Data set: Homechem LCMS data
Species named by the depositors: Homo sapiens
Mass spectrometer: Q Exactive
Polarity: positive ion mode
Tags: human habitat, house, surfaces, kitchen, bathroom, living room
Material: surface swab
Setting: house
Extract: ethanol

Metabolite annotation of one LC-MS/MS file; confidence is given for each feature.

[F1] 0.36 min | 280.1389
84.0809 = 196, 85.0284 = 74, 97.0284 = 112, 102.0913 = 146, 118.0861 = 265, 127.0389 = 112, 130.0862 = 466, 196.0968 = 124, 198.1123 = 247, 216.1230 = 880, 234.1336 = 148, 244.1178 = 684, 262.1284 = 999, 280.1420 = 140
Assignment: Level 3: related to the [M+H]+ ion of a known compound, CC(C)CC(NC(C=O)C(O)C(O)C(O)CO)C(=O)O, with -CH2 (-14.0157 Da). So [M+H]+ of C11H21NO7. The scaffold is a hypothesis.
Assigned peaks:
85.0284 C4H5O2+ (C7H17NO5 lost)
97.0284 C5H5O2+ (C6H17NO5 lost)
118.0861 C5H12NO2+ (C6H10O5 lost)
127.0389 C6H7O3+ (C5H15NO4 lost)
196.0968 C10H14NO3+ (CH8O4 lost)
198.1123 C10H16NO3+ (CH6O4 lost)
216.1230 C10H18NO4+ (CH2O2 + H2O lost)
234.1336 C10H20NO5+ (CH2O2 lost)
244.1178 C11H18NO5+ (2 H2O lost)
262.1284 C11H20NO6+ (H2O lost)
280.1420 precursor

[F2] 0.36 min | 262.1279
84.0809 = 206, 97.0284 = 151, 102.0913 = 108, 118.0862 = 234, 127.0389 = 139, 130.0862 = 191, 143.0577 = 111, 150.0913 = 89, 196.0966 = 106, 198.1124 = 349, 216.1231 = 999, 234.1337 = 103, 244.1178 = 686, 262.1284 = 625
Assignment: Ion formula C11H20NO6+; adduct and structure open. Likely class: Carboxylic acids and derivatives.
Assigned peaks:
84.0809 C5H10N+ (C6H10O6 lost)
97.0284 C5H5O2+ (C6H15NO4 lost)
102.0913 C5H12NO+ (C6H8O5 lost)
118.0862 C5H12NO2+ (C6H8O4 lost)
127.0389 C6H7O3+ (C5H13NO3 lost)
130.0862 C6H12NO2+ (C5H8O4 lost)
150.0913 C9H12NO+ (C2H8O5 lost)
196.0966 C10H14NO3+ (CH6O3 lost)
198.1124 C10H16NO3+ (CH2O2 + H2O lost)
216.1231 C10H18NO4+ (CH2O2 lost)
234.1337 C10H20NO5+ (CO lost)
244.1178 C11H18NO5+ (H2O lost)
262.1284 precursor

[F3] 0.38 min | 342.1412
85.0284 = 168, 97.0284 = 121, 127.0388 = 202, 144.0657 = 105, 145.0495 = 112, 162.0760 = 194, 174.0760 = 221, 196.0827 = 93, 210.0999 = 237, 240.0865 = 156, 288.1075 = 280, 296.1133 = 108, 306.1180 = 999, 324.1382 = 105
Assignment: Likely formula C12H23NO10 ([M+H]+, ion C12H24NO10+).
Assigned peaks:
85.0284 C4H5O2+
97.0284 C5H5O2+
127.0388 C6H7O3+
144.0657 C6H10NO3+ (C6H14O7 lost)
145.0495 C6H9O4+ (C6H15NO6 lost)
162.0760 C6H12NO4+ (C6H12O6 lost)
174.0760 C7H12NO4+ (C5H12O6 lost)
240.0865 C11H14NO5+ (CH10O5 lost)
288.1075 C12H18NO7+ (3 H2O lost)
306.1180 C12H20NO8+ (2 H2O lost)

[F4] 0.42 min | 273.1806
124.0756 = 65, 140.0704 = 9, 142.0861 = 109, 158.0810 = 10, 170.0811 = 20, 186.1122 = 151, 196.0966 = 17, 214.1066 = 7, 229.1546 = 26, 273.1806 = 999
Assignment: Ion formula C13H25N2O4+; adduct and structure open.
Assigned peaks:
124.0756 C7H10NO+ (C6H15NO3 lost)
140.0704 C7H10NO2+ (C6H15NO2 lost)
142.0861 C7H12NO2+ (C6H13NO2 lost)
158.0810 C7H12NO3+ (C6H13NO lost)
170.0811 C8H12NO3+ (C5H13NO lost)
186.1122 C9H16NO3+ (C4H9NO lost)
196.0966 C10H14NO3+ (C3H11NO lost)
214.1066 C10H16NO4+ (C3H9N lost)
229.1546 C11H21N2O3+ (C2H4O lost)
273.1806 precursor

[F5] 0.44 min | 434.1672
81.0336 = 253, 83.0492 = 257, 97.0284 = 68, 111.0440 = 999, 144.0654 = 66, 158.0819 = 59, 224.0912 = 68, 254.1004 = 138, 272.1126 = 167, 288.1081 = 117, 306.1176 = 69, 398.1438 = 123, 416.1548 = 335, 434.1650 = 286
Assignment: Ion formula C18H28NO11+; adduct and structure open.
Assigned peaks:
81.0336 C5H5O+
83.0492 C5H7O+
97.0284 C5H5O2+
111.0440 C6H7O2+
144.0654 C6H10NO3+
158.0819 C7H12NO3+
224.0912 C11H14NO4+
272.1126 C12H18NO6+ (C6H10O5 lost)
288.1081 C12H18NO7+ (C6H10O4 lost)
306.1176 C12H20NO8+ (C6H8O3 lost)
398.1438 C18H24NO9+ (2 H2O lost)
416.1548 C18H26NO10+ (H2O lost)
434.1650 precursor

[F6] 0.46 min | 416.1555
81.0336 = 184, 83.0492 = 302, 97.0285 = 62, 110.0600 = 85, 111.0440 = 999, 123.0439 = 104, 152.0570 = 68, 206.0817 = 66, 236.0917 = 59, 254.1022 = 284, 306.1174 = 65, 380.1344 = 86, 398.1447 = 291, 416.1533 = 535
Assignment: Best ion formula, uncertain: C18H26NO10+. May be an in-source fragment of F5.
Assigned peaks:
81.0336 C5H5O+
83.0492 C5H7O+
97.0285 C5H5O2+
110.0600 C6H8NO+
111.0440 C6H7O2+
123.0439 C7H7O2+
206.0817 C11H12NO3+
236.0917 C12H14NO4+ (C6H12O6 lost)
254.1022 C12H16NO5+ (C6H10O5 lost)
306.1174 C12H20NO8+ (C6H6O2 lost)
380.1344 C18H22NO8+ (2 H2O lost)
398.1447 C18H24NO9+ (H2O lost)
416.1533 precursor

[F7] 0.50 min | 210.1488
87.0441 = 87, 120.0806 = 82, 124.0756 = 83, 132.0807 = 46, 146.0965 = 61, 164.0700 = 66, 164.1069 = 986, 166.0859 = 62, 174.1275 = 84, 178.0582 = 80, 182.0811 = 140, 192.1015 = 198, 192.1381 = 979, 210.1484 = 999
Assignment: Likely formula C12H19NO2 ([M+H]+, ion C12H20NO2+).
Assigned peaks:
87.0441 C4H7O2+ (C8H13N lost)
120.0806 C8H10N+ (C4H10O2 lost)
124.0756 C7H10NO+ (C5H10O lost)
132.0807 C9H10N+ (C3H10O2 lost)
146.0965 C10H12N+ (C2H8O2 lost)
164.1069 C10H14NO+ (C2H6O lost)
166.0859 C9H12NO2+ (C3H8 lost)
174.1275 C12H16N+ (2 H2O lost)
192.1381 C12H18NO+ (H2O lost)
210.1484 precursor

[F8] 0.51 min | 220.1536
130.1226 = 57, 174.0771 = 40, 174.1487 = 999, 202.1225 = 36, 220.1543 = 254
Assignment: Likely formula C10H21NO4 ([M+H]+, ion C10H22NO4+). Likely class: Carboxylic acids and derivatives.
Structure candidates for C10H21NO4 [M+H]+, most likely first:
CC(C)CC(C(=O)O)N(CCO)CCO (in silico) (0.14)
CCC(C)C(C(=O)O)N(CCO)CCO (in silico) (0.05)
something else (0.81)
Assigned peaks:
130.1226 C7H16NO+ (C3H6O3 lost)
174.1487 C9H20NO2+ (CH2O2 lost)
220.1543 precursor

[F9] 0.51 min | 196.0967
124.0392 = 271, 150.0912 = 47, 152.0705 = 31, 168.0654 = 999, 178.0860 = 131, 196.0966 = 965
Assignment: Ion formula C10H14NO3+; adduct and structure open.
Assigned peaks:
124.0392 C6H6NO2+ (C4H8O lost)
150.0912 C9H12NO+ (CH2O2 lost)
168.0654 C8H10NO3+ (C2H4 lost)
178.0860 C10H12NO2+ (H2O lost)
196.0966 precursor

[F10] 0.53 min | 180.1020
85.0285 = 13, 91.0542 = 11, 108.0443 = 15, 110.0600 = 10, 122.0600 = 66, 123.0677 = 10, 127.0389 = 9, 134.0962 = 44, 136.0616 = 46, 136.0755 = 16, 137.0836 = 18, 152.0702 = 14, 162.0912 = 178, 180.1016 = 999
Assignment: Ion formula C10H14NO2+; adduct and structure open.
Assigned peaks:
85.0285 C4H5O2+ (C6H9N lost)
91.0542 C7H7+ (C3H7NO2 lost)
108.0443 C6H6NO+ (C4H8O lost)
110.0600 C6H8NO+ (C4H6O lost)
122.0600 C7H8NO+ (C3H6O lost)
134.0962 C9H12N+ (CH2O2 lost)
136.0755 C8H10NO+ (C2H4O lost)
137.0836 C8H11NO+•
152.0702 C8H10NO2+ (C2H4 lost)
162.0912 C10H12NO+ (H2O lost)
180.1016 precursor

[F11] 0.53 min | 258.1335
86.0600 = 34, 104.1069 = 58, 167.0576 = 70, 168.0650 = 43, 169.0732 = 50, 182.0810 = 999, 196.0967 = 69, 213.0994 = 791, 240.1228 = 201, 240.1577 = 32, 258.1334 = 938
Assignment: Ion formula C12H20NO5+; adduct and structure open.
Assigned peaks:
104.1069 C5H14NO+ (C7H6O4 lost)
168.0650 C8H10NO3+ (C4H10O2 lost)
182.0810 C9H12NO3+ (C3H8O2 lost)
196.0967 C10H14NO3+ (C2H6O2 lost)
213.0994 C10H15NO4+•
240.1228 C12H18NO4+ (H2O lost)
258.1334 precursor

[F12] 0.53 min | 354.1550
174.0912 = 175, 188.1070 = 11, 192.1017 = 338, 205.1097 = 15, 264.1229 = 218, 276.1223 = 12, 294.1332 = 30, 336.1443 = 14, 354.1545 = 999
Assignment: Likely formula C17H23NO7 ([M+H]+, ion C17H24NO7+).
Assigned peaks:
174.0912 C11H12NO+ (C6H12O6 lost)
192.1017 C11H14NO2+ (C6H10O5 lost)
264.1229 C14H18NO4+ (C3H6O3 lost)
294.1332 C15H20NO5+ (C2H4O2 lost)
336.1443 C17H22NO6+ (H2O lost)
354.1545 precursor

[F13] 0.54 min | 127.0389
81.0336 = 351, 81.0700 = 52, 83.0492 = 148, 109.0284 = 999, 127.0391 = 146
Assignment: Ion formula C6H7O3+; adduct and structure open.
Assigned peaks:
81.0336 C5H5O+ (CH2O2 lost)
83.0492 C5H7O+ (CO2 lost)
109.0284 C6H5O2+ (H2O lost)
127.0391 precursor

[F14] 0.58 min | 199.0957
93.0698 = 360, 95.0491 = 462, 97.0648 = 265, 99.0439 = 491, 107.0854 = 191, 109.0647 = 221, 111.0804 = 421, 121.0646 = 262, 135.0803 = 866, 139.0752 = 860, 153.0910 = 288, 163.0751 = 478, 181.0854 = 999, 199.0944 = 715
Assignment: Unassigned.

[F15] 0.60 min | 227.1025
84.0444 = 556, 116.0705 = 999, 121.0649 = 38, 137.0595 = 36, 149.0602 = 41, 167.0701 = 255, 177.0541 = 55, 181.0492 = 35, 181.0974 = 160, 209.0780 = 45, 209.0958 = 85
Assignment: Likely formula C10H14N2O4 ([M+H]+, ion C10H15N2O4+). Likely class: Carboxylic acids and derivatives.
Assigned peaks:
84.0444 C4H6NO+ (C6H9NO3 lost)
116.0705 C5H10NO2+ (C5H5NO2 lost)
149.0602 C9H9O2+ (CH6N2O2 lost)
167.0701 C9H11O3+ (CH4N2O lost)
181.0974 C9H13N2O2+ (CH2O2 lost)

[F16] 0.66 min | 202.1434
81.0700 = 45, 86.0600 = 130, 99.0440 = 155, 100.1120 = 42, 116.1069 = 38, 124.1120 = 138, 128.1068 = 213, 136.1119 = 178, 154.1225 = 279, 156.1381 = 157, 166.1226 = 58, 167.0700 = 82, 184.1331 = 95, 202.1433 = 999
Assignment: Ion formula C10H20NO3+; adduct and structure open.
Assigned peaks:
81.0700 C6H9+ (C4H11NO3 lost)
86.0600 C4H8NO+ (C6H12O2 lost)
99.0440 C5H7O2+ (C5H13NO lost)
100.1120 C6H14N+ (C4H6O3 lost)
116.1069 C6H14NO+ (C4H6O2 lost)
124.1120 C8H14N+ (C2H6O3 lost)
128.1068 C7H14NO+ (C3H6O2 lost)
136.1119 C9H14N+ (CH6O3 lost)
154.1225 C9H16NO+ (CH4O2 lost)
156.1381 C9H18NO+ (CH2O2 lost)
166.1226 C10H16NO+ (2 H2O lost)
184.1331 C10H18NO2+ (H2O lost)
202.1433 precursor

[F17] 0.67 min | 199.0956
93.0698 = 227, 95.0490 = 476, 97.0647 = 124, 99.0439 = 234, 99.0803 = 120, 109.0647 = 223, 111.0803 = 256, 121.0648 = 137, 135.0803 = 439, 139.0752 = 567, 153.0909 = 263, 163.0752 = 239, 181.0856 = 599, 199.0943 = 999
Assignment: Not annotated.

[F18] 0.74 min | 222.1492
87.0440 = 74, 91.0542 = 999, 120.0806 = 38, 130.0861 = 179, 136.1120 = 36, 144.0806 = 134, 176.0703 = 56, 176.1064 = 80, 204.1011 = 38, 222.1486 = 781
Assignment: Ion formula C13H20NO2+; adduct and structure open.
Assigned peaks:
87.0440 C4H7O2+ (C9H13N lost)
91.0542 C7H7+ (C6H13NO2 lost)
130.0861 C6H12NO2+ (C7H8 lost)
144.0806 C10H10N+ (C3H10O2 lost)
176.1064 C11H14NO+ (C2H6O lost)
222.1486 precursor

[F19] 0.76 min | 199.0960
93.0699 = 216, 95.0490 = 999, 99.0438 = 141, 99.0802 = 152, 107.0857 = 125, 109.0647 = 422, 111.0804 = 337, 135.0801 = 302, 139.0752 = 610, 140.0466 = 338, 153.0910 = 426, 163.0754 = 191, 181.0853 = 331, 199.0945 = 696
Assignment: No annotation.

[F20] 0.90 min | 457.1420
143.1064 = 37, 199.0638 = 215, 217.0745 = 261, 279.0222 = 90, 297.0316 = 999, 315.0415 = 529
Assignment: Not annotated.

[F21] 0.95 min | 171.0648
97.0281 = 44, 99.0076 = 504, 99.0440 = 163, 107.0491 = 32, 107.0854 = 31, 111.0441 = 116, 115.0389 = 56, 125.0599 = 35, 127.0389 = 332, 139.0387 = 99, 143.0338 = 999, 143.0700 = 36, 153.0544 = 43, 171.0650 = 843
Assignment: Ion formula C8H11O4+; adduct and structure open.
Assigned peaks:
97.0281 C5H5O2+ (C3H6O2 lost)
99.0076 C4H3O3+ (C4H8O lost)
99.0440 C5H7O2+ (C3H4O2 lost)
111.0441 C6H7O2+ (C2H4O2 lost)
115.0389 C5H7O3+ (C3H4O lost)
127.0389 C6H7O3+ (C2H4O lost)
139.0387 C7H7O3+ (CH4O lost)
143.0338 C6H7O4+ (C2H4 lost)
153.0544 C8H9O3+ (H2O lost)
171.0650 precursor

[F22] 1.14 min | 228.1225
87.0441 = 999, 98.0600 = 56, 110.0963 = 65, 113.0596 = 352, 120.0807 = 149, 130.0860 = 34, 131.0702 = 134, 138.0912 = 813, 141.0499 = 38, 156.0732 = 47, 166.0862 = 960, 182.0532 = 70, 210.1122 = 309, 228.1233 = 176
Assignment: Ion formula C11H18NO4+; adduct and structure open.
Assigned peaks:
87.0441 C4H7O2+ (C7H11NO2 lost)
98.0600 C5H8NO+ (C6H10O3 lost)
110.0963 C7H12N+ (C4H6O4 lost)
113.0596 C6H9O2+ (C5H9NO2 lost)
120.0807 C8H10N+ (C3H8O4 lost)
131.0702 C6H11O3+ (C5H7NO lost)
138.0912 C8H12NO+ (C3H6O3 lost)
166.0862 C9H12NO2+ (C2H6O2 lost)
210.1122 C11H16NO3+ (H2O lost)
228.1233 precursor

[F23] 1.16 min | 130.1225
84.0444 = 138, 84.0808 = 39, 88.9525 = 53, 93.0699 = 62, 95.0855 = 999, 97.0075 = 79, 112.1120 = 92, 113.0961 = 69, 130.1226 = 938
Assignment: Ion formula C7H16NO+; adduct and structure open.
Assigned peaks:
95.0855 C7H11+ (H2O + NH3 lost)
112.1120 C7H14N+ (H2O lost)
113.0961 C7H13O+ (NH3 lost)
130.1226 precursor

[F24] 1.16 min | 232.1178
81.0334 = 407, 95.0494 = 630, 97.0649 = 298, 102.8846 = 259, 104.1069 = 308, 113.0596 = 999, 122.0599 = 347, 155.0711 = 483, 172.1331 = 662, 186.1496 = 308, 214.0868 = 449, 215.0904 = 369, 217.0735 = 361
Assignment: Ion formula C10H18NO5+; adduct and structure open.
Assigned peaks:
81.0334 C5H5O+ (C5H13NO4 lost)
95.0494 C6H7O+ (C4H11NO4 lost)
97.0649 C6H9O+ (C4H9NO4 lost)
113.0596 C6H9O2+ (C4H9NO3 lost)
155.0711 C8H11O3+ (C2H7NO2 lost)
215.0904 C10H15O5+ (NH3 lost)

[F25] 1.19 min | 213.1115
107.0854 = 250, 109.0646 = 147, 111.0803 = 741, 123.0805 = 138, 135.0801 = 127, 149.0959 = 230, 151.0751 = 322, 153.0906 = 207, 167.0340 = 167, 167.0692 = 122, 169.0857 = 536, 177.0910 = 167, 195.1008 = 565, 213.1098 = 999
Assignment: No annotation.

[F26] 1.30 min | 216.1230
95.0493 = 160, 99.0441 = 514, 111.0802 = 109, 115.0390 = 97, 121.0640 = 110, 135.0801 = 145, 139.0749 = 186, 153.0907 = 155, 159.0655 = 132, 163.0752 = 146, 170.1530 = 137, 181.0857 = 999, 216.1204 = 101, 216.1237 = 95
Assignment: Likely formula C10H14O4 ([M+NH4]+, ion C10H18NO4+).
Structure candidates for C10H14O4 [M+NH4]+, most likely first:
1-(2-methyl-5-oxooxolan-2-yl)pentane-1,4-dione, CC(=O)CCC(=O)C1(C)CCC(=O)O1 (0.27)
5-methyl-5-[(5-oxooxolan-2-yl)methyl]oxolan-2-one, CC1(CC2CCC(=O)O2)CCC(=O)O1 (0.15)
Cephalosporolide F, CC1CCC2(CC3OC(=O)CC3O2)O1 (0.05)
something else (0.53)
Assigned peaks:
95.0493 C6H7O+ (C4H11NO3 lost)
99.0441 C5H7O2+ (C5H11NO2 lost)
111.0802 C7H11O+ (C3H7NO3 lost)
115.0390 C5H7O3+ (C5H11NO lost)
121.0640 C8H9O+ (C2H9NO3 lost)
135.0801 C9H11O+ (CH7NO3 lost)
139.0749 C8H11O2+ (C2H7NO2 lost)
153.0907 C9H13O2+ (CH5NO2 lost)
159.0655 C7H11O4+ (C3H7N lost)
163.0752 C10H11O2+ (2 H2O + NH3 lost)
181.0857 C10H13O3+ (H2O + NH3 lost)
216.1204 precursor
216.1237 precursor

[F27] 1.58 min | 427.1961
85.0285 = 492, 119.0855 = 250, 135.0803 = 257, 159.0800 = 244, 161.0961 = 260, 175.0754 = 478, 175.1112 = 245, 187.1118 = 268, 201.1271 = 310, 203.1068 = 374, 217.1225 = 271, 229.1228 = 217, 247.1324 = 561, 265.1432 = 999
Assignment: Likely formula C21H30O9 ([M+H]+, ion C21H31O9+).
Assigned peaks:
85.0285 C4H5O2+
119.0855 C9H11+
135.0803 C9H11O+
159.0800 C11H11O+
161.0961 C11H13O+
175.0754 C11H11O2+
175.1112 C12H15O+
187.1118 C13H15O+
201.1271 C14H17O+
203.1068 C13H15O2+
217.1225 C14H17O2+
229.1228 C15H17O2+ (C6H14O7 lost)
247.1324 C15H19O3+ (C6H12O6 lost)
265.1432 C15H21O4+ (C6H10O5 lost)

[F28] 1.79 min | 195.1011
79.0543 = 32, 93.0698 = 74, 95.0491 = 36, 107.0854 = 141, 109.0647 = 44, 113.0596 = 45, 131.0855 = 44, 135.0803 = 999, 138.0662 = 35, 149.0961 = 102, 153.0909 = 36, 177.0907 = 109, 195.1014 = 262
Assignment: Level 3: related to the [M+H-H2O]+ ion of 3-hydroxy-4,6-nonadienoic acid, CCC=CC=CC(O)CC(=O)O, with +C2H2O (+42.0106 Da). Ion formula C11H15O3+. The formula is firmer than the structure.
Assigned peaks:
79.0543 C6H7+ (C5H8O3 lost)
93.0698 C7H9+ (C4H6O3 lost)
95.0491 C6H7O+ (C5H8O2 lost)
107.0854 C8H11+ (C3H4O3 lost)
109.0647 C7H9O+ (C4H6O2 lost)
135.0803 C9H11O+ (C2H4O2 lost)
149.0961 C10H13O+ (CH2O2 lost)
153.0909 C9H13O2+ (C2H2O lost)
177.0907 C11H13O2+ (H2O lost)
195.1014 precursor

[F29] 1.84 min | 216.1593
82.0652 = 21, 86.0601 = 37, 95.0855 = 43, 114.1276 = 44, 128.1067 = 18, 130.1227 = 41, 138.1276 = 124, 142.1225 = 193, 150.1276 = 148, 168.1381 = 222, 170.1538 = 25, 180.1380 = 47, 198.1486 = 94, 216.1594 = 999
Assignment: Ion formula C11H22NO3+; adduct and structure open.
Assigned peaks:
82.0652 C5H8N+ (C6H14O3 lost)
86.0601 C4H8NO+ (C7H14O2 lost)
95.0855 C7H11+ (C4H11NO3 lost)
114.1276 C7H16N+ (C4H6O3 lost)
128.1067 C7H14NO+ (C4H8O2 lost)
130.1227 C7H16NO+ (C4H6O2 lost)
138.1276 C9H16N+ (C2H6O3 lost)
142.1225 C8H16NO+ (C3H6O2 lost)
150.1276 C10H16N+ (CH6O3 lost)
168.1381 C10H18NO+ (CH4O2 lost)
170.1538 C10H20NO+ (CH2O2 lost)
180.1380 C11H18NO+ (2 H2O lost)
198.1486 C11H20NO2+ (H2O lost)
216.1594 precursor

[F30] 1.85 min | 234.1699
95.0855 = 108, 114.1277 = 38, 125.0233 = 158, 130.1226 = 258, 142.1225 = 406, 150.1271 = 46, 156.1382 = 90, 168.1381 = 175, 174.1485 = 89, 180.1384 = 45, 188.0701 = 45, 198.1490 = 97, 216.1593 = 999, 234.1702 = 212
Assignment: Likely formula C11H23NO4 ([M+H]+, ion C11H24NO4+).
Structure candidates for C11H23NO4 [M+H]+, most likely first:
CCCCCC(O)C1NC(CO)C(O)C1O (0.19)
Sinbaglustat, CCCCCN1CC(O)C(O)C(O)C1CO (0.07)
something else (0.74)
Assigned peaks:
95.0855 C7H11+ (C4H13NO4 lost)
130.1226 C7H16NO+ (C4H8O3 lost)
142.1225 C8H16NO+ (C3H8O3 lost)
150.1271 C10H16N+ (CH8O4 lost)
156.1382 C9H18NO+ (C2H6O3 lost)
168.1381 C10H18NO+ (CH6O3 lost)
174.1485 C9H20NO2+ (C2H4O2 lost)
180.1384 C11H18NO+ (3 H2O lost)
198.1490 C11H20NO2+ (2 H2O lost)
216.1593 C11H22NO3+ (H2O lost)
234.1702 precursor

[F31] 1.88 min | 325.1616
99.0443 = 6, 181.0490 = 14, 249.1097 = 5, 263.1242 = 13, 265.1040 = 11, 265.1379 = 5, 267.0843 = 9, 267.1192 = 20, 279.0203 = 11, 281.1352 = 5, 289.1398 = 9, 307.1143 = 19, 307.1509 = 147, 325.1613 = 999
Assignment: Likely formula C15H26O6 ([M+Na]+, ion C15H26NaO6+).
Assigned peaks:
99.0443 C5H7O2+
263.1242 C13H20NaO4+ (C2H6O2 lost)
265.1040 C12H18NaO5+ (C3H8O lost)
267.0843 C11H16NaO6+ (C4H10 lost)
267.1192 C12H20NaO5+ (C3H6O lost)
307.1509 C15H24NaO5+ (H2O lost)
325.1613 precursor

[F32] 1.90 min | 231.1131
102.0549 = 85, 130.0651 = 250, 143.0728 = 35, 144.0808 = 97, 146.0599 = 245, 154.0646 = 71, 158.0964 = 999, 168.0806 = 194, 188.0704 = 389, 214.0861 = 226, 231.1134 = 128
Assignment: Level 2: Tetrahydroharman-3-carboxylic acid | C13H14N2O2 | [M+H]+ | CC1NC(C(=O)O)Cc2c1[nH]c1ccccc21. (Alkaloids and derivatives / Harmala alkaloids).
Assigned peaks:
102.0549 C4H8NO2+ (C9H7N lost)
130.0651 C9H8N+ indolylmethyl (quinolinium)
144.0808 C10H10N+ (C3H5NO2 lost)
146.0599 C9H8NO+ (C4H7NO lost)
154.0646 C11H8N+ (C2H7NO2 lost)
158.0964 C11H12N+ (C2H3NO2 lost)
168.0806 C12H10N+ (CH5NO2 lost)
188.0704 C11H10NO2+ (C2H5N lost)
214.0861 C13H12NO2+ (NH3 lost)
231.1134 precursor

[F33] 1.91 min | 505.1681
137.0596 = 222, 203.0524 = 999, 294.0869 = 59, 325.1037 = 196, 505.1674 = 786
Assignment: Putatively Hovetrichoside A (C23H30O11, [M+Na]+): COc1cc(C(CO)C(OC2OC(CO)C(O)C(O)C2O)c2ccc(O)c(OC)c2)ccc1O No standard was run, so an isomer is possible. Belongs to Phenylpropanoids and polyketides / Stilbenes.
Assigned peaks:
137.0596 C8H9O2+
203.0524 C6H12NaO6+
325.1037 C17H18NaO5+ (C6H12O6 lost)
505.1674 precursor
